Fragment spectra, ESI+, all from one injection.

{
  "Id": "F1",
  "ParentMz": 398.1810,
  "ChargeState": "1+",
  "peaks": [[229.1227, 18, "C15H17O2+"], [243.1383, 18, "C16H19O2+"], [253.1236, 13], [257.1176, 17, "C16H17O3+"], [271.1329, 28, "C17H19O3+"], [273.1486, 14, "C17H21O3+"], [275.1279, 14, "C16H19O4+"], [289.1436, 24, "C17H21O4+"], [299.1281, 32, "C18H19O4+"], [299.1644, 22], [303.1229, 17, "C17H19O5+"], [317.1386, 60, "C18H21O5+"], [317.1750, 21], [321.1338, 13, "C17H21O6+"], [327.1226, 17, "C19H19O5+"], [327.1595, 22], [335.1494, 47, "C18H23O6+"], [345.1331, 53, "C19H21O6+"], [345.1704, 43], [363.1440, 100, "C19H23O7+"], [363.1817, 33], [381.1548, 59, "C19H25O8+"]]
}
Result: C19H28NO8+; most likely C19H24O8 as [M+NH4]+. No structure assigned. Estimated probability 0.99. Retention time: 315 s.

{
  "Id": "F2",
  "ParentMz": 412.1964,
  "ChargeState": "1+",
  "peaks": [[120.0808, 24], [243.1384, 18, "C16H19O2+"], [262.0760, 15], [267.1380, 18, "C18H19O2+"], [271.1331, 19, "C17H19O3+"], [280.0866, 39], [285.1486, 27, "C18H21O3+"], [295.1331, 15, "C19H19O3+"], [303.1592, 19, "C18H23O4+"], [313.1436, 43, "C19H21O4+"], [317.1386, 18, "C18H21O5+"], [331.1172, 20, "C18H19O6+"], [331.1541, 60, "C19H23O5+"], [335.1491, 16, "C18H23O6+"], [341.1386, 26, "C20H21O5+"], [349.1278, 21, "C18H21O7+"], [349.1650, 32, "C19H25O6+"], [359.1490, 66, "C20H23O6+"], [377.1215, 30], [377.1599, 100, "C20H25O7+"], [395.1315, 18], [395.1706, 57, "C20H27O8+"]]
}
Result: The ion is C20H30NO8+. Estimated probability 1.00. Retention time: 320 s.

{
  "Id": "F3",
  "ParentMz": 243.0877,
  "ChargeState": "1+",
  "peaks": [[145.0758, 1], [172.0868, 18, "C10H10N3+"], [174.1026, 1], [190.0972, 1], [198.0659, 3, "C11H8N3O+"], [200.0816, 4, "C11H10N3O+"], [216.0768, 17, "C11H10N3O2+"], [218.0925, 1], [243.0876, 100, "C12H11N4O2+ (precursor)"]]
}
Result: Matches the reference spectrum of lumichrome. Formula C12H10N4O2, ion [M+H]+, structure Cc1cc2nc3nc(O)nc(O)c3nc2cc1C. Retention time: 319 s.

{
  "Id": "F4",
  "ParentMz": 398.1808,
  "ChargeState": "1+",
  "peaks": [[171.1169, 14, "C13H15+"], [229.1226, 17, "C15H17O2+"], [243.1382, 18, "C16H19O2+"], [257.1175, 17, "C16H17O3+"], [271.1330, 30, "C17H19O3+"], [275.1280, 17, "C16H19O4+"], [289.1436, 26, "C17H21O4+"], [299.1280, 32, "C18H19O4+"], [299.1643, 24], [301.1438, 14, "C18H21O4+"], [303.1227, 15, "C17H19O5+"], [317.1385, 63, "C18H21O5+"], [317.1751, 23], [327.1225, 19, "C19H19O5+"], [327.1597, 24], [335.1492, 45, "C18H23O6+"], [345.1330, 50, "C19H21O6+"], [345.1702, 50], [363.1439, 100, "C19H23O7+"], [363.1815, 40], [381.1548, 63, "C19H25O8+"], [398.1808, 16, "C19H28NO8+ (precursor)"]]
}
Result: C19H28NO8+; most likely C19H24O8 as [M+NH4]+. No structure assigned. Estimated probability 0.98. Retention time: 321 s.

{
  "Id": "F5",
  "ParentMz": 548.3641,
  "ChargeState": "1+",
  "peaks": [[81.0701, 8, "C6H9+"], [87.0442, 13, "C4H7O2+"], [89.0598, 100, "C4H9O2+"], [99.0805, 27, "C6H11O+"], [131.0704, 4, "C6H11O3+"], [133.0860, 70, "C6H13O3+"], [143.1068, 6, "C8H15O2+"], [151.0966, 4], [177.1123, 16, "C8H17O4+"], [187.1325, 3], [195.1229, 4, "C8H19O5+"], [231.1593, 4], [239.1492, 5, "C10H23O6+"], [283.1753, 3], [531.3376, 19, "C24H51O12+"]]
}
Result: C24H54NO12+; most likely C24H50O12 as [M+NH4]+. No structure assigned. Class: Organooxygen compounds. Estimated probability 0.99. Retention time: 316 s.

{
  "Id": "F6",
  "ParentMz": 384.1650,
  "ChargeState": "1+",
  "peaks": [[95.0856, 47, "C7H11+"], [123.0440, 100, "C7H7O2+"], [145.1012, 27, "C11H13+"], [163.1118, 30, "C11H15O+"], [229.1225, 24, "C15H17O2+"], [243.1381, 22, "C16H19O2+"], [257.1175, 33, "C16H17O3+"], [257.1538, 23, "C17H21O2+"], [275.1281, 30, "C16H19O4+"], [285.1124, 31, "C17H17O4+"], [285.1486, 44], [303.1229, 61, "C17H19O5+"], [303.1592, 51], [313.1439, 28], [321.1333, 57, "C17H21O6+"], [321.1699, 23], [331.1173, 50, "C18H19O6+"], [331.1543, 69], [349.1277, 98, "C18H21O7+"], [349.1652, 84], [367.1382, 70, "C18H23O8+"], [367.1763, 42]]
}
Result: C18H26NO8+; most likely C18H22O8 as [M+NH4]+. No structure assigned. Estimated probability 0.98. Retention time: 312 s.

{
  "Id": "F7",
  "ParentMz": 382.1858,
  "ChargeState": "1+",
  "peaks": [[99.0442, 23, "C5H7O2+"], [213.1276, 16, "C15H17O+"], [241.1221, 17, "C16H17O2+"], [255.1381, 27, "C17H19O2+"], [257.1537, 18, "C17H21O2+"], [273.1490, 19, "C17H21O3+"], [283.1332, 31, "C18H19O3+"], [287.1280, 18, "C17H19O4+"], [301.1073, 20, "C17H17O5+"], [301.1438, 59, "C18H21O4+"], [305.1387, 18, "C17H21O5+"], [311.1280, 19, "C19H19O4+"], [319.1178, 20, "C17H19O6+"], [319.1546, 39, "C18H23O5+"], [329.1386, 58, "C19H21O5+"], [329.1754, 23], [347.1124, 31], [347.1493, 100, "C19H23O6+"], [347.1855, 16], [365.1222, 31], [365.1603, 85, "C19H25O7+"], [382.1886, 30, "C19H28NO7+ (precursor)"]]
}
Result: The ion is C19H28NO7+. Estimated probability 1.00. Retention time: 314 s.

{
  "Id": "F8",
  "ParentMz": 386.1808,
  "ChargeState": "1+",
  "peaks": [[217.1222, 18, "C14H17O2+"], [231.1378, 16, "C15H19O2+"], [245.1175, 20, "C15H17O3+"], [259.1331, 28, "C16H19O3+"], [263.1279, 14, "C15H19O4+"], [273.1123, 15, "C16H17O4+"], [277.1436, 20, "C16H21O4+"], [287.1279, 40, "C17H19O4+"], [287.1641, 19], [291.1230, 19, "C16H19O5+"], [305.1387, 61, "C17H21O5+"], [305.1744, 17], [309.1335, 15, "C16H21O6+"], [315.1227, 21, "C18H19O5+"], [315.1593, 19], [323.1493, 42, "C17H23O6+"], [333.1334, 58, "C18H21O6+"], [333.1700, 33], [351.1071, 14], [351.1440, 100, "C18H23O7+"], [351.1812, 27], [369.1544, 42, "C18H25O8+"]]
}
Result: C18H28NO8+; most likely C18H24O8 as [M+NH4]+. No structure assigned. Estimated probability 0.99. Retention time: 315 s.

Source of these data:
Source given for the study: environmental samples
Acquired on: Q Exactive
Study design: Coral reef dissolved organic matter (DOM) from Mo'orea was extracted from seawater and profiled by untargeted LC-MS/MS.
Material: seawater DOM (PPL extract)
Setting: coral reef, Mo'orea
Method: Q Exactive LC-MS/MS, PPL extract
Data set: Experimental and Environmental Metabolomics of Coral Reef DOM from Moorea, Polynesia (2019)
